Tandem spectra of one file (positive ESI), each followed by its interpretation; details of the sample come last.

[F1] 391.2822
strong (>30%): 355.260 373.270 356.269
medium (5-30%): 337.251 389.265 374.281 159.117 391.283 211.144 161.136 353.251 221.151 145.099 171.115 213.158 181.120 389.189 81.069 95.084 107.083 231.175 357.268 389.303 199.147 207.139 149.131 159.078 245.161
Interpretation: Ion formula C24H39O4+; adduct and structure open. Likely class: Steroids and steroid derivatives. RT 5.6 min.
Peak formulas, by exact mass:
  391.283: C24H39O4+ precursor
  373.270: C24H37O3+ (loss of H2O)
  355.260: C24H35O2+ (loss of 2 H2O)
  337.251: C24H33O+ (loss of 3 H2O)
  231.175: C16H23O+
  221.151: C14H21O2+
  207.139: C13H19O2+
  199.147: C15H19+
  181.120: C11H17O2+
  171.115: C13H15+
  159.117: C12H15+
  149.131: C11H17+
  145.099: C11H13+
  95.084: C7H11+
  81.069: C6H9+

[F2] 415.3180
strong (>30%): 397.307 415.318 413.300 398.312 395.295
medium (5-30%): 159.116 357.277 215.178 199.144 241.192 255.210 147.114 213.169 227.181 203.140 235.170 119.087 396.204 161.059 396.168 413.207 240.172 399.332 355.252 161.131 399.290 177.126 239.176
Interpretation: Ion formula C27H43O3+; adduct and structure open. Likely class: Steroids and steroid derivatives. RT 5.7 min.
Peak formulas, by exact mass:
  415.318: C27H43O3+ precursor
  399.290: C26H39O3+ (loss of CH4)
  397.307: C27H41O2+ (loss of H2O)
  357.277: C24H37O2+ (loss of C3H6O)
  255.210: C19H27+
  235.170: C15H23O2+
  215.178: C16H23+
  177.126: C12H17O+
  161.131: C12H17+
  161.059: C10H9O2+
  159.116: C12H15+

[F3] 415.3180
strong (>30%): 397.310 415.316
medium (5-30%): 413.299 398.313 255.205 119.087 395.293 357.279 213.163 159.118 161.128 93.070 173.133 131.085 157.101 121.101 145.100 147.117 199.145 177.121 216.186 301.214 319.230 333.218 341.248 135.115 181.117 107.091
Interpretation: Ion formula C27H43O3+; adduct and structure open. Likely class: Steroids and steroid derivatives. RT 5.7 min.
Peak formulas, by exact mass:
  415.316: C27H43O3+ precursor
  397.310: C27H41O2+ (loss of H2O)
  357.279: C24H37O2+ (loss of C3H6O)
  341.248: C23H33O2+ (loss of C4H10O)
  301.214: C20H29O2+
  213.163: C16H21+
  199.145: C15H19+
  173.133: C13H17+
  157.101: C12H13+
  147.117: C11H15+
  145.100: C11H13+
  131.085: C10H11+
  121.101: C9H13+
  93.070: C7H9+

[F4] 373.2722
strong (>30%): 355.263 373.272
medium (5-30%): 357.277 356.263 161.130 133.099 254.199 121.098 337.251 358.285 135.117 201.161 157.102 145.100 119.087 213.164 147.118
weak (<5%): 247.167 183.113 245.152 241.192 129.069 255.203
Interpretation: Ion formula C24H37O3+; adduct and structure open. Likely class: Steroids and steroid derivatives. RT 5.7 min.
Peak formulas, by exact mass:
  373.272: C24H37O3+ precursor
  355.263: C24H35O2+ (loss of H2O)
  337.251: C24H33O+ (loss of 2 H2O)
  247.167: C16H23O2+
  245.152: C16H21O2+
  241.192: C18H25+
  213.164: C16H21+
  145.100: C11H13+
  135.117: C10H15+
  129.069: C10H9+

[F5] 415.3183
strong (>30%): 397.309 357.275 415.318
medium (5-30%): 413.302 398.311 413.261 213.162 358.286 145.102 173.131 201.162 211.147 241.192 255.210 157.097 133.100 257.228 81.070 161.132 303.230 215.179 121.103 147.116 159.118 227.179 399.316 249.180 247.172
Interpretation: Ion formula C27H43O3+; adduct and structure open. Likely class: Steroids and steroid derivatives. RT 5.7 min.
Peak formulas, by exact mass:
  415.318: C27H43O3+ precursor
  397.309: C27H41O2+ (loss of H2O)
  357.275: C24H37O2+ (loss of C3H6O)
  303.230: C20H31O2+
  255.210: C19H27+
  241.192: C18H25+
  227.179: C17H23+
  215.179: C16H23+
  213.162: C16H21+
  211.147: C16H19+
  201.162: C15H21+
  173.131: C13H17+
  161.132: C12H17+
  147.116: C11H15+
  133.100: C10H13+
  81.070: C6H9+

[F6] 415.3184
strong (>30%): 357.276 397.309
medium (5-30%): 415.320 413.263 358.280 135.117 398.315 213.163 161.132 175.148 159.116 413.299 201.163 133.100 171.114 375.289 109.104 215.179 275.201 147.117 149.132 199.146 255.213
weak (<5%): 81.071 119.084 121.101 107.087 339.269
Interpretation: Ion formula C27H43O3+; adduct and structure open. Likely class: Steroids and steroid derivatives. RT 5.7 min.
Peak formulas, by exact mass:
  415.320: C27H43O3+ precursor
  397.309: C27H41O2+ (loss of H2O)
  375.289: C24H39O3+ (loss of C3H4)
  357.276: C24H37O2+ (loss of C3H6O)
  339.269: C24H35O+ (loss of C3H8O2)
  275.201: C18H27O2+
  215.179: C16H23+
  213.163: C16H21+
  201.163: C15H21+
  199.146: C15H19+
  175.148: C13H19+
  161.132: C12H17+
  159.116: C12H15+
  149.132: C11H17+
  147.117: C11H15+
  135.117: C10H15+
  133.100: C10H13+
  121.101: C9H13+
  119.084: C9H11+
  81.071: C6H9+

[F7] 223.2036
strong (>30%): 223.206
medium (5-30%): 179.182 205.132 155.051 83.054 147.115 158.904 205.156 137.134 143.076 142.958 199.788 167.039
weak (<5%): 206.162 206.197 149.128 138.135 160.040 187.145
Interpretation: Unknown. RT 5.7 min.

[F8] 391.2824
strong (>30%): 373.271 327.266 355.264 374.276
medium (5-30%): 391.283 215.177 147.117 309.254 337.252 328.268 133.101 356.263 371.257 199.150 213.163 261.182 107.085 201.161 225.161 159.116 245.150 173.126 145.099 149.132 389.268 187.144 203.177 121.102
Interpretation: Level 3: C24H38O4 | [M+H]+ | 12-Ketolithocholic acid or isomer | C1CC(C(C)CCC(=O)O)C2(C)C(=O)CC3C(CCC4CC(O)CCC43C)C12. Class: Lipids and lipid-like molecules > Steroids and steroid derivatives. RT 5.8 min.
Peak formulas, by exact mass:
  391.283: C24H39O4+ precursor
  373.271: C24H37O3+ (loss of H2O)
  355.264: C24H35O2+ (loss of 2 H2O)
  337.252: C24H33O+ (loss of 3 H2O)
  327.266: C23H35O+ (loss of CH2O2 + H2O)
  309.254: C23H33+ (loss of CH6O4)
  261.182: C17H25O2+
  245.150: C16H21O2+
  215.177: C16H23+
  213.163: C16H21+
  159.116: C12H15+
  149.132: C11H17+
  147.117: C11H15+
  133.101: C10H13+
  121.102: C9H13+
  107.085: C8H11+

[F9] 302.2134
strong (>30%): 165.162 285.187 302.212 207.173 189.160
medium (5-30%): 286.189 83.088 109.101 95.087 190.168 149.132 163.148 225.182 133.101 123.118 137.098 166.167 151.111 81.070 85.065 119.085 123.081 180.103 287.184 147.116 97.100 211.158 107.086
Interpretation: Ion formula C16H32NO2S+; adduct and structure open. RT 5.8 min.
Peak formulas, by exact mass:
  302.212: C16H32NO2S+ precursor
  285.187: C16H29O2S+ (loss of NH3)
  225.182: C14H25O2+ (loss of C2H7NS)
  207.173: C14H23O+ (loss of C2H9NOS)
  180.103: C7H18NO2S+
  165.162: C12H21+
  163.148: C12H19+
  151.111: C10H15O+
  149.132: C11H17+
  147.116: C11H15+
  133.101: C10H13+
  123.081: C8H11O+
  119.085: C9H11+
  109.101: C8H13+
  107.086: C8H11+
  97.100: C7H13+
  85.065: C5H9O+
  81.070: C6H9+

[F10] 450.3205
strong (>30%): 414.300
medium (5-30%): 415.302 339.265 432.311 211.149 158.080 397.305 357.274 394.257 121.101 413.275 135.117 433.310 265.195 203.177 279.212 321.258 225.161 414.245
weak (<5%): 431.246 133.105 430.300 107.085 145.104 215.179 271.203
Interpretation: glycodeoxycholic acid, CC(CCC(=O)NCC(=O)O)C1CCC2C3CCC4CC(O)CCC4(C)C3CC(O)C12C or a close isomer (C26H43NO5, [M+H]+). Likely class: Steroids and steroid derivatives. RT 5.9 min.
Peak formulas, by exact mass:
  432.311: C26H42NO4+ (loss of H2O)
  414.300: C26H40NO3+ (loss of 2 H2O)
  394.257: C22H36NO5+ (loss of C4H8)
  339.265: C24H35O+
  321.258: C24H33+
  271.203: C19H27O+
  225.161: C17H21+
  215.179: C16H23+
  211.149: C16H19+
  158.080: C7H12NO3+
  135.117: C10H15+
  121.101: C9H13+
  107.085: C8H11+
Chance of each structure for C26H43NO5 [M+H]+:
  glycodeoxycholic acid, CC(CCC(=O)NCC(=O)O)C1CCC2C3CCC4CC(O)CCC4(C)C3CC(O)C12C (0.44)
  Glycoursodeoxycholic acid, CC(CCC(=O)NCC(=O)O)C1CCC2C3C(O)CC4CC(O)CCC4(C)C3CCC12C (0.08)
  none of these (0.48)

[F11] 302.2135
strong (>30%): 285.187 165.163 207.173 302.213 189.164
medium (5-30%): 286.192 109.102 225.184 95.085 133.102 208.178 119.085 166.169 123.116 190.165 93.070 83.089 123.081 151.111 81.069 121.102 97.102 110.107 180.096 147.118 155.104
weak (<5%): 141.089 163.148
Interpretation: Ion formula C16H32NO2S+; adduct and structure open. RT 5.9 min.
Peak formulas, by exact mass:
  302.213: C16H32NO2S+ precursor
  285.187: C16H29O2S+ (loss of NH3)
  225.184: C14H25O2+ (loss of C2H7NS)
  207.173: C14H23O+ (loss of C2H9NOS)
  189.164: C14H21+
  165.163: C12H21+
  163.148: C12H19+
  151.111: C10H15O+
  147.118: C8H19S+
  141.089: C8H13O2+
  123.116: C9H15+
  123.081: C8H11O+
  119.085: C9H11+
  109.102: C8H13+
  97.102: C7H13+
  95.085: C7H11+
  93.070: C7H9+
  81.069: C6H9+

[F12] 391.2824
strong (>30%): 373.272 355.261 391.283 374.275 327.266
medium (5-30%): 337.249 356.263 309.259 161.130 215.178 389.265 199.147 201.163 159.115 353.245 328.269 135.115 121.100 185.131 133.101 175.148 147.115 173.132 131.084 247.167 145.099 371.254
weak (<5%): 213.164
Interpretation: Ion formula C24H39O4+; adduct and structure open. Likely class: Steroids and steroid derivatives. RT 5.9 min.
Peak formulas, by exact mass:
  391.283: C24H39O4+ precursor
  373.272: C24H37O3+ (loss of H2O)
  355.261: C24H35O2+ (loss of 2 H2O)
  337.249: C24H33O+ (loss of 3 H2O)
  327.266: C23H35O+ (loss of CH2O2 + H2O)
  309.259: C23H33+ (loss of CH6O4)
  247.167: C16H23O2+
  215.178: C16H23+
  213.164: C16H21+
  201.163: C15H21+
  199.147: C15H19+
  185.131: C14H17+
  175.148: C13H19+
  173.132: C13H17+
  159.115: C12H15+
  147.115: C11H15+
  135.115: C10H15+
  133.101: C10H13+
  131.084: C10H11+
  121.100: C9H13+

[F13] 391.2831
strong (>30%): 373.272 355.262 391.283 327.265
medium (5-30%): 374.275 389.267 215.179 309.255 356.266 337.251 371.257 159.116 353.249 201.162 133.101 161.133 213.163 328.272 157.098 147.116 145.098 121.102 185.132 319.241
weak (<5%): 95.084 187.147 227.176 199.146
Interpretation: C24H38O4, [M+H]+: 12-Ketolithocholic acid or an isomer (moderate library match). CC(CCC(=O)O)C1CCC2C3CCC4CC(O)CCC4(C)C3CC(=O)C12C. Class: Steroids and steroid derivatives. RT 5.9 min.
Peak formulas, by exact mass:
  391.283: C24H39O4+ precursor
  373.272: C24H37O3+ (loss of H2O)
  355.262: C24H35O2+ (loss of 2 H2O)
  337.251: C24H33O+ (loss of 3 H2O)
  327.265: C23H35O+ (loss of CH2O2 + H2O)
  319.241: C24H31+ (loss of H8O4)
  309.255: C23H33+ (loss of CH6O4)
  215.179: C16H23+
  213.163: C16H21+
  201.162: C15H21+
  199.146: C15H19+
  187.147: C14H19+
  185.132: C14H17+
  161.133: C12H17+
  159.116: C12H15+
  147.116: C11H15+
  133.101: C10H13+
  121.102: C9H13+
  95.084: C7H11+

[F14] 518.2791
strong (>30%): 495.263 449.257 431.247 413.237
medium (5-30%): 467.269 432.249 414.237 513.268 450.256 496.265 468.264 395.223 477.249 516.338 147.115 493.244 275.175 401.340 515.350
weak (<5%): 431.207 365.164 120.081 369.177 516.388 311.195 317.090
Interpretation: Unassigned. RT 5.9 min.

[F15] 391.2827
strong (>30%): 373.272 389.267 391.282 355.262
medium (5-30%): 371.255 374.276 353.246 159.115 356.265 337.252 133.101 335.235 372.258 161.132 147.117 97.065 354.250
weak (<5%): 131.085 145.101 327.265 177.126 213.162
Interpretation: Ion formula C24H39O4+; adduct and structure open. Likely class: Steroids and steroid derivatives. RT 6.0 min.
Peak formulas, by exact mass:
  391.282: C24H39O4+ precursor
  373.272: C24H37O3+ (loss of H2O)
  355.262: C24H35O2+ (loss of 2 H2O)
  337.252: C24H33O+ (loss of 3 H2O)
  327.265: C23H35O+ (loss of CH2O2 + H2O)
  213.162: C16H21+
  177.126: C12H17O+
  161.132: C12H17+
  159.115: C12H15+
  147.117: C11H15+
  145.101: C11H13+
  133.101: C10H13+
  131.085: C10H11+
  97.065: C6H9O+

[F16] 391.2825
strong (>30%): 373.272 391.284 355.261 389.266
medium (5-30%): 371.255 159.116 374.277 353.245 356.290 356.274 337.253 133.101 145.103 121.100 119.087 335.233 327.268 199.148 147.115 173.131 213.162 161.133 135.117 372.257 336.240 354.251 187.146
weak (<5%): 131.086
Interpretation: Ion formula C24H39O4+; adduct and structure open. Likely class: Steroids and steroid derivatives. RT 6.0 min.
Peak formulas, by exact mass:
  391.284: C24H39O4+ precursor
  373.272: C24H37O3+ (loss of H2O)
  355.261: C24H35O2+ (loss of 2 H2O)
  337.253: C24H33O+ (loss of 3 H2O)
  327.268: C23H35O+ (loss of CH2O2 + H2O)
  213.162: C16H21+
  199.148: C15H19+
  187.146: C14H19+
  173.131: C13H17+
  161.133: C12H17+
  159.116: C12H15+
  147.115: C11H15+
  135.117: C10H15+
  133.101: C10H13+
  131.086: C10H11+
  121.100: C9H13+
  119.087: C9H11+

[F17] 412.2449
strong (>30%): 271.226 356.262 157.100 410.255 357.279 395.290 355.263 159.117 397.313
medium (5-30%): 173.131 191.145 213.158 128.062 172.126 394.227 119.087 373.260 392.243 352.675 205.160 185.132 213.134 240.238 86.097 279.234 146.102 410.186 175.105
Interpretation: [M+H]+ of LPE 13:0, C18H38NO7P (rule-based lipid annotation). RT 6.0 min.
Peak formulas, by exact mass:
  271.226: C16H31O3+
  205.160: C14H21O+
  185.132: C14H17+
  173.131: C13H17+
  159.117: C12H15+
  157.100: C12H13+

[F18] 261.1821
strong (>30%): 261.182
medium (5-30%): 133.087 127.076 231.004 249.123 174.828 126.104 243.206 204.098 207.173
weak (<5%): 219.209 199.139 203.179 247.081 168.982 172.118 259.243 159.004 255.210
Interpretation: No confident match or formula. RT 6.1 min.

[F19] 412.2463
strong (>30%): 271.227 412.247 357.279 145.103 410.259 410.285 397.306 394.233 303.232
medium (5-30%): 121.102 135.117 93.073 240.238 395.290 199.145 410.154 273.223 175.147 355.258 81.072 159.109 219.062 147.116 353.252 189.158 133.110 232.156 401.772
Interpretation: [M+H]+ of LPE 13:0, C18H38NO7P (rule-based lipid annotation). RT 6.1 min.
Peak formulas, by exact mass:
  412.247: C18H39NO7P+ precursor
  394.233: C18H37NO6P+ (loss of H2O)
  271.227: C16H31O3+
  219.062: C5H16O7P+
  175.147: C13H19+
  147.116: C11H15+
  135.117: C10H15+

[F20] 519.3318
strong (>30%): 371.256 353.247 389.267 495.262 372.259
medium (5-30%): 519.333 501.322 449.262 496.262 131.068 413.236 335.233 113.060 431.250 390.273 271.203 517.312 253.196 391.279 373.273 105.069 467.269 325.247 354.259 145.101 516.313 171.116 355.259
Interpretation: Ion formula C30H47O7+; adduct and structure open. Likely class: Steroids and steroid derivatives. RT 6.1 min.
Peak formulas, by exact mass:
  519.333: C30H47O7+ precursor
  501.322: C30H45O6+ (loss of H2O)
  389.267: C24H37O4+
  373.273: C24H37O3+
  371.256: C24H35O3+
  355.259: C24H35O2+
  353.247: C24H33O2+
  271.203: C19H27O+
  253.196: C19H25+
  171.116: C13H15+
  145.101: C11H13+
  131.068: C6H11O3+
  113.060: C6H9O2+
  105.069: C8H9+

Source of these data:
Sample origin: Mus musculus
Acquired on: maXis
Sample: time: 5 months; health: FVB, NASH driven HCC; strain: C57Bl/6; treatment: high-fat diet; material: feces; antibiotics: none; extract: ethanol-water (9:1); method: reverse phase C18, ESI positive, maXis Impact HD
Study: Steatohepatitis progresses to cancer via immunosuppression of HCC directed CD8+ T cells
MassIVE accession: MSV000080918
